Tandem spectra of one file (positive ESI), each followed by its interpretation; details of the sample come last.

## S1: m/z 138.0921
mz[65.037] = 106 [C5H5+ (C3H7NO lost)]
mz[75.020] = 48
mz[77.038] = 999 [C6H5+ (C2H7NO lost)]
mz[78.044] = 79
mz[81.033] = 99 [C5H5O+ (C3H7N lost)]
mz[91.054] = 623 [C7H7+ (CH5NO lost)]
mz[92.059] = 49
mz[94.041] = 193 [C6H6O+•]
mz[95.048] = 172 [C6H7O+ (C2H5N lost)]
mz[102.045] = 140 [C8H6+•]
mz[103.053] = 414 [C8H7+ (H2O + NH3 lost)]
mz[104.057] = 51
mz[105.043] = 264
mz[121.065] = 166 [C8H9O+ (NH3 lost)]
-> Ion formula C8H12NO+; adduct and structure open. (p = 1.00). RT 0.3 min.

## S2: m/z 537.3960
mz[84.080] = 109 [C5H10N+]
mz[129.099] = 202
mz[130.086] = 274 [C6H12NO2+]
mz[147.113] = 496 [C6H15N2O2+]
mz[148.117] = 100
mz[185.132] = 115 [C14H17+]
mz[209.134] = 158
mz[227.143] = 141
mz[295.202] = 139
mz[337.255] = 460
mz[338.261] = 106
mz[483.356] = 902 [C30H47N2O3+ (3 H2O lost)]
mz[484.360] = 464 [C27H50NO6+ (C3H3N lost)]
mz[501.372] = 402
mz[502.374] = 165
mz[519.376] = 479 [C30H51N2O5+ (H2O lost)]
mz[520.377] = 190
mz[537.391] = 999 [precursor]
-> Lys-CA, CC(CCC(=O)NC(CCCCN)C(=O)O)C1CCC2C3C(O)CC4CC(O)CCC4(C)C3CC(O)C12C or a close isomer (C30H52N2O6, [M+H]+). Class: Steroids and steroid derivatives. (p = 0.94). RT 3.8 min.
Structure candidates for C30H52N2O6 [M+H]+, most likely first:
Lys-CA, CC(CCC(=O)NC(CCCCN)C(=O)O)C1CCC2C3C(O)CC4CC(O)CCC4(C)C3CC(O)C12C: 27%
something else: 73%

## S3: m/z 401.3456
mz[121.064] = 82 [C8H9O+]
mz[137.059] = 999 [C8H9O2+]
mz[138.062] = 152
mz[147.127] = 42
mz[149.100] = 50
mz[151.075] = 47 [C9H11O2+]
mz[163.075] = 69 [C10H11O2+]
mz[177.089] = 320
mz[191.105] = 39
-> Ion formula C27H45O2+; adduct and structure open. Class: Prenol lipids. (p = 0.99). RT 8.3 min.
Structure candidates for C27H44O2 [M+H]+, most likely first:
CC(=CCCC1(C)CCc2cc(O)cc(C)c2O1)CCCC(C)CCCC(C)C: 30%
something else: 70%

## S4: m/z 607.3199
mz[124.078] = 50
mz[133.086] = 59
mz[330.158] = 44 [C21H20N3O+]
mz[358.153] = 418 [C22H20N3O2+]
mz[359.159] = 999 [C19H23N2O5+]
mz[360.167] = 173 [C19H24N2O5+•]
mz[362.162] = 62
mz[406.214] = 46
mz[421.250] = 52
mz[429.002] = 41
mz[464.212] = 142
mz[465.224] = 106 [C26H31N3O5+•]
mz[467.238] = 42
mz[482.234] = 187
mz[483.231] = 132
mz[546.823] = 43
mz[589.300] = 55 [C33H41N4O6+ (H2O lost)]
mz[604.285] = 52
-> Likely formula C33H42N4O7 ([M+H]+, ion C33H43N4O7+). Class: Tetrapyrroles and derivatives. (p = 0.90). RT 3.9 min.

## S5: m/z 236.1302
mz[65.038] = 52 [C5H5+]
mz[79.053] = 51 [C6H7+]
mz[84.959] = 128
mz[86.059] = 71 [C4H8NO+]
mz[87.070] = 47
mz[91.053] = 184 [C7H7+]
mz[92.057] = 71
mz[103.053] = 219 [C8H7+]
mz[104.055] = 138
mz[105.070] = 117 [C8H9+]
mz[107.051] = 56
mz[118.064] = 450 [C8H8N+]
mz[119.072] = 999 [C8H9N+•]
mz[119.969] = 43
mz[120.079] = 116
mz[128.063] = 51
mz[131.085] = 98 [C10H11+]
mz[172.110] = 77
-> Ion formula C13H18NO3+; adduct and structure open. (p = 0.96). RT 1.1 min.

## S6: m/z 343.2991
mz[71.086] = 18
mz[81.070] = 33
mz[85.102] = 17
mz[95.086] = 68 [C7H11+]
mz[96.089] = 19
mz[99.117] = 11
mz[109.101] = 27
mz[123.118] = 23
mz[183.174] = 130 [C12H23O+]
mz[240.231] = 999 [C15H30NO+]
mz[241.236] = 133
mz[242.234] = 26
mz[274.853] = 10
-> Ion formula C19H39N2O3+; adduct and structure open. (p = 1.00). RT 5.2 min.

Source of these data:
Organism or sample type: Homo sapiens
Acquired on: maXis
Preparation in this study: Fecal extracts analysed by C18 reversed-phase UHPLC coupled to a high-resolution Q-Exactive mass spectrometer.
Clinical group: ulcerative colitis
Material: feces
Data set: IBD Severity Part 2 Human Samples
Tags: Human, IBD, Fecal, Serum
Repository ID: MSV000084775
